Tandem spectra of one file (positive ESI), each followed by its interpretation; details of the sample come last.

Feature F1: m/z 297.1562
(70.066,1000) C4H8N+|(72.081,175) C4H10N+|(84.045,54) C4H6NO+|(84.081,73) C5H10N+|(86.060,45) C4H8NO+|(98.060,59) C5H8NO+|(115.087,209) C5H11N2O+|(126.055,49) C6H8NO2+|(127.087,82) C6H11N2O+|(129.103,546) C6H13N2O+|(139.087,60) C7H11N2O+|(140.071,75) C7H10NO2+|(141.103,145) C7H13N2O+|(151.050,69) C7H7N2O2+|(155.082,58) C7H11N2O2+|(167.082,46) C8H11N2O2+|(169.097,112) C8H13N2O2+|(172.108,64) C7H14N3O2+|(183.113,49) C9H15N2O2+|(186.124,79) C8H16N3O2+|(209.092,175) C10H13N2O3+|(252.135,66) C12H18N3O3+
Interpretation: C13H21N4O4+; most likely C13H20N4O4 as [M+H]+. No structure assigned. Observed at 0.6 min.

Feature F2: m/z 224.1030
(70.066,365) C4H8N+|(84.045,49) C4H6NO+|(84.081,65) C5H10N+|(86.060,94) C4H8NO+|(99.056,60) C4H7N2O+|(113.071,76) C5H9N2O+|(120.081,309) C8H10N+|(127.087,64) C6H11N2O+|(136.076,96) C8H10NO+|(137.071,57) C7H9N2O+|(139.087,106) C7H11N2O+|(153.103,70) C8H13N2O+|(155.082,58) C7H11N2O2+|(165.102,182) C9H13N2O+|(178.098,55) C9H12N3O+|(179.082,82) C9H11N2O2+|(179.119,54)|(193.134,47)|(206.132,47)|(207.078,73) C10H11N2O3+|(207.113,99)|(224.104,1000) precursor
Interpretation: Ion formula C10H14N3O3+; adduct and structure open. Observed at 0.7 min.

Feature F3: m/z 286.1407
(70.066,1000) C4H8N+|(72.081,925) C4H10N+|(75.056,158) C2H7N2O+|(84.045,152) C4H6NO+|(86.060,137) C4H8NO+|(86.097,252) C5H12N+|(98.060,743) C5H8NO+|(112.076,137) C6H10NO+|(115.087,924) C5H11N2O+|(126.055,965) C6H8NO2+|(127.087,123) C6H11N2O+|(129.103,612) C6H13N2O+|(131.119,108) C6H15N2O+|(140.071,145) C7H10NO2+|(155.082,165) C7H11N2O2+|(169.098,409) C8H13N2O2+|(173.093,186) C7H13N2O3+|(183.113,576) C9H15N2O2+|(183.149,105) C10H19N2O+|(195.113,122) C10H15N2O2+|(240.135,184) C11H18N3O3+|(268.130,106) C12H18N3O4+
Interpretation: C12H20N3O5+; most likely C12H19N3O5 as [M+H]+. No structure assigned. Observed at 0.7 min.

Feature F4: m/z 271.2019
(58.066,646) C3H8N+|(70.066,446) C4H8N+|(72.081,216) C4H10N+|(84.081,667) C5H10N+|(86.060,91) C4H8NO+|(86.097,148) C5H12N+|(100.076,99) C5H10NO+|(112.076,86) C6H10NO+|(115.039,214) C5H7O3+|(115.087,88) C5H11N2O+|(116.071,86) C5H10NO2+|(123.117,627) C9H15+|(129.102,84) C6H13N2O+|(132.066,70) C5H10NO3+|(140.071,98) C7H10NO2+|(155.082,65) C7H11N2O2+|(198.113,812) C10H16NO3+|(209.093,76)|(211.145,207) C11H19N2O2+|(226.119,87)|(254.175,196) C14H24NO3+|(271.202,1000) precursor
Interpretation: C14H27N2O3+; most likely C14H26N2O3 as [M+H]+. No structure assigned. Observed at 0.8 min.
Structure candidates for C14H26N2O3 [M+H]+, most likely first: COC(=O)CCC(=O)NC1CC(C)(C)NC(C)(C)C1: 0.19; CC1(C)CC(NC(=O)CCCC(=O)O)CC(C)(C)N1: 0.13; none of these: 0.68

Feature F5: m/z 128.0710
(55.055,123) C4H7+|(68.050,121) C4H6N+|(68.983,253)|(69.070,154) C5H9+|(71.050,151) C4H7O+|(72.081,161) C4H10N+|(81.070,163)|(82.014,218)|(82.066,428) C5H8N+|(84.081,379) C5H10N+|(86.060,729) C4H8NO+|(86.097,106)|(86.993,283)|(100.024,395)|(100.076,505) C5H10NO+|(105.003,140)|(109.065,118)|(110.009,179)|(110.060,476) C6H8NO+|(110.097,155)|(118.035,127)|(128.071,1000) precursor
Interpretation: Ion formula C6H10NO2+; adduct and structure open. May be an in-source fragment. Observed at 0.8 min.

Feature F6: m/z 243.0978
(70.066,1000) C4H8N+|(71.069,41)|(72.081,106) C4H10N+|(84.081,131) C5H10N+|(86.061,41) C4H8NO+|(86.097,96) C5H12N+|(97.065,31)|(98.060,484) C5H8NO+|(99.063,39)|(100.040,49) C4H6NO2+|(100.076,52) C5H10NO+|(112.076,54) C6H10NO+|(114.055,33)|(115.087,131) C5H11N2O+|(116.071,651) C5H10NO2+|(126.055,432) C6H8NO2+|(126.092,41) C7H12NO+|(127.059,36)|(127.087,34)|(129.103,147) C6H13N2O+|(143.119,40)|(197.129,259)
Interpretation: C10H15N2O5+; most likely C10H14N2O5 as [M+H]+. No structure assigned. Observed at 0.9 min.

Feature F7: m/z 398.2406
(70.066,1000) C4H8N+|(72.081,132) C4H10N+|(86.060,367) C4H8NO+|(86.097,287) C5H12N+|(114.055,62) C5H8NO2+|(115.087,748) C5H11N2O+|(116.071,85) C5H10NO2+|(127.087,240) C6H11N2O+|(129.103,228) C6H13N2O+|(131.082,74) C5H11N2O2+|(140.071,52) C7H10NO2+|(141.103,47) C7H13N2O+|(143.082,51) C6H11N2O2+|(155.082,345) C7H11N2O2+|(171.077,205) C7H11N2O3+|(172.108,166) C7H14N3O2+|(173.092,45) C7H13N2O3+|(183.150,95) C10H19N2O+|(199.145,126) C10H19N2O2+|(227.139,109) C11H19N2O3+|(285.156,390) C12H21N4O4+|(398.242,83) precursor
Interpretation: C18H32N5O5+; most likely C18H31N5O5 as [M+H]+. No structure assigned. Observed at 0.9 min.

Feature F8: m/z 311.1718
(70.066,1000) C4H8N+|(72.081,208) C4H10N+|(84.081,55) C5H10N+|(86.060,82) C4H8NO+|(86.097,59) C5H12N+|(112.076,157) C6H10NO+|(115.087,571) C5H11N2O+|(127.087,77) C6H11N2O+|(129.103,885) C6H13N2O+|(140.072,75) C7H10NO2+|(141.103,70) C7H13N2O+|(153.103,50) C8H13N2O+|(153.139,78) C9H17N2+|(155.082,149) C7H11N2O2+|(156.113,68) C7H14N3O+|(165.066,49) C8H9N2O2+|(172.109,53) C7H14N3O2+|(181.098,49) C9H13N2O2+|(181.134,59) C10H17N2O+|(183.077,55) C8H11N2O3+|(195.077,46) C9H11N2O3+|(209.093,131) C10H13N2O3+
Interpretation: C14H23N4O4+; most likely C14H22N4O4 as [M+H]+. No structure assigned. Observed at 1.0 min.

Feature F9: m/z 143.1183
(69.034,30)|(69.070,31)|(72.081,40)|(79.018,43)|(83.049,23)|(84.081,87) C5H10N+|(84.960,427)|(85.065,139) C5H9O+|(86.097,1000) C5H12N+|(97.065,30)|(98.060,25)|(101.950,93)|(102.092,24)|(102.970,34)|(111.045,27)|(114.965,31)|(116.972,29)|(120.024,36)|(125.060,69)|(126.092,44) C7H12NO+|(127.076,28)|(143.118,29) precursor
Interpretation: Ion formula C7H15N2O+; adduct and structure open. May be an in-source fragment. Observed at 1.1 min.

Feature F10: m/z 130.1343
(57.045,24) C2H5N2+|(60.056,45)|(69.070,43) C5H9+|(70.066,31) C4H8N+|(71.050,16)|(71.086,82) C5H11+|(72.081,16) C4H10N+|(78.997,15)|(83.086,25)|(84.045,30)|(84.081,47) C5H10N+|(84.960,22)|(86.097,81) C5H12N+|(88.112,118) C5H14N+|(88.953,87)|(88.990,15)|(89.940,15)|(97.008,39)|(102.022,15)|(112.076,68)|(120.024,19)|(130.134,1000) precursor
Interpretation: C6H16N3+; most likely C6H15N3 as [M+H]+. No structure assigned. Observed at 1.2 min.

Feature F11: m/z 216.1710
(70.066,35)|(72.081,92) C4H10N+|(86.060,59) C4H8NO+|(86.097,86) C5H12N+|(88.112,330) C5H14N+|(90.055,73) C3H8NO2+|(97.065,63) C6H9O+|(100.076,92) C5H10NO+|(101.071,55) C4H9N2O+|(109.064,29)|(112.076,45) C6H10NO+|(114.092,40)|(128.071,34)|(129.066,53) C5H9N2O2+|(143.118,40)|(145.134,1000) C7H17N2O+|(146.138,48)|(154.087,36)|(171.150,62) C9H19N2O+|(173.081,29)|(197.108,43)|(198.113,49)
Interpretation: C10H22N3O2+; most likely C10H21N3O2 as [M+H]+. No structure assigned. Observed at 1.2 min.

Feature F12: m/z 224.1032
(56.050,72) C3H6N+|(70.066,1000) C4H8N+|(84.045,219) C4H6NO+|(86.097,353)|(99.056,211) C4H7N2O+|(127.051,531) C5H7N2O2+|(139.087,180) C7H11N2O+|(140.071,452) C7H10NO2+|(140.144,61)|(145.061,203) C5H9N2O3+|(150.092,79) C9H12NO+|(155.046,107) C6H7N2O3+|(155.975,62)|(165.102,153) C9H13N2O+|(179.118,79)|(193.098,148)|(195.114,84)|(197.129,86)|(205.098,62)|(207.114,82)|(207.150,122)|(224.105,304) precursor
Interpretation: Ion formula C10H14N3O3+; adduct and structure open. Observed at 1.4 min.

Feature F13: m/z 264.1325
(70.065,204) C4H8N+|(72.081,137) C4H10N+|(99.080,68) C6H11O+|(101.060,73) C5H9O2+|(103.039,78) C4H7O3+|(109.065,103) C7H9O+|(115.076,58) C6H11O2+|(120.081,211) C8H10N+|(123.081,91)|(127.076,102) C7H11O2+|(127.086,53) C6H11N2O+|(130.050,68) C5H8NO3+|(145.086,123) C7H13O3+|(149.072,51) C8H9N2O+|(165.091,50) C10H13O2+|(166.087,49) C9H12NO2+|(169.086,377) C9H13O3+|(170.090,133)|(182.194,52)|(204.102,87)|(219.113,78)|(264.132,1000) precursor
Interpretation: Ion formula C11H19N3NaO3+; adduct and structure open. Another ion of the same compound would help confirm this. Observed at 1.9 min.

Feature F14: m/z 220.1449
(70.066,144) C4H8N+|(80.050,478) C5H6N+|(97.065,204) C6H9O+|(101.060,111)|(115.076,221)|(121.102,79) C9H13+|(125.060,77) C5H7N3O+•|(127.075,83)|(136.113,395) C9H14N+|(146.097,91) C10H12N+|(149.096,72) C10H13O+|(161.071,106) C9H9N2O+|(163.123,610) C10H15N2+|(167.108,166)|(174.103,139) C10H12N3+|(175.087,100) C10H11N2O+|(175.124,105) C11H15N2+|(191.119,572) C11H15N2O+|(202.098,93)|(202.122,69)|(203.119,134) C12H15N2O+|(220.146,1000) precursor
Interpretation: Tentative composition C12H18N3O+. Observed at 2.2 min.

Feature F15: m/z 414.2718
(70.065,262) C4H8N+|(72.081,97) C4H10N+|(86.060,408) C4H8NO+|(86.097,758) C5H12N+|(114.055,47) C5H8NO2+|(115.087,75) C5H11N2O+|(120.081,48) C8H10N+|(131.118,112) C6H15N2O+|(142.050,52) C6H8NO3+|(143.082,90) C6H11N2O2+|(143.118,188) C7H15N2O+|(155.082,46) C7H11N2O2+|(171.077,1000) C7H11N2O3+|(171.113,81) C8H15N2O2+|(183.150,42) C10H19N2O+|(199.145,248) C10H19N2O2+|(227.138,183) C9H17N5O2+•|(256.166,234) C12H22N3O3+|(284.161,680) C13H22N3O4+|(285.164,48)|(301.187,389) C13H25N4O4+|(369.252,145) C18H33N4O4+
Interpretation: C19H36N5O5+; most likely C19H35N5O5 as [M+H]+. No structure assigned. Observed at 2.3 min.

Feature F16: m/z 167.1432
(69.034,61) C4H5O+|(69.070,78) C5H9+|(81.070,298) C6H9+|(83.086,134) C6H11+|(84.960,262)|(85.065,521) C5H9O+|(107.086,176) C8H11+|(109.065,807) C7H9O+|(109.101,243) C8H13+|(111.044,319)|(112.076,61)|(121.102,114) C9H13+|(123.080,239)|(123.117,667) C9H15+|(124.120,106)|(125.097,58) C8H13O+|(127.076,93)|(128.020,56)|(145.010,142)|(149.133,167) C11H17+|(151.112,83) C10H15O+|(167.143,1000) precursor
Interpretation: Ion formula C11H19O+; adduct and structure open. Observed at 3.9 min.

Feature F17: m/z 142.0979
(56.050,146) C3H6N+|(58.066,69) C3H8N+|(59.061,335) C2H7N2+|(81.045,72) C4H5N2+|(82.065,72) C5H8N+|(83.061,102) C4H7N2+|(84.081,149) C5H10N+|(95.061,286) C5H7N2+|(97.076,160) C5H9N2+|(98.071,121) C4H8N3+|(99.056,69) C4H7N2O+|(99.092,151) C5H11N2+|(100.051,1000) C3H6N3O+|(100.087,121) C4H10N3+|(101.071,85) C4H9N2O+|(113.108,85)|(113.964,70)|(118.967,90)|(124.087,72) C6H10N3+|(125.071,70) C6H9N2O+|(125.108,217)|(142.098,144) precursor
Interpretation: Ion formula C6H12N3O+; adduct and structure open. Observed at 9.9 min.

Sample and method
Organism: Homo sapiens
Mass spectrometer: Q Exactive
Material: tooth crown (enamel and dentin)
Method: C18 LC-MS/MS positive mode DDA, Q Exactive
Treatment: hydrogen peroxide bleaching
Project: phase 3 300 human teeth samples
Keywords: teeth, Specialized metabolites, Bleaching
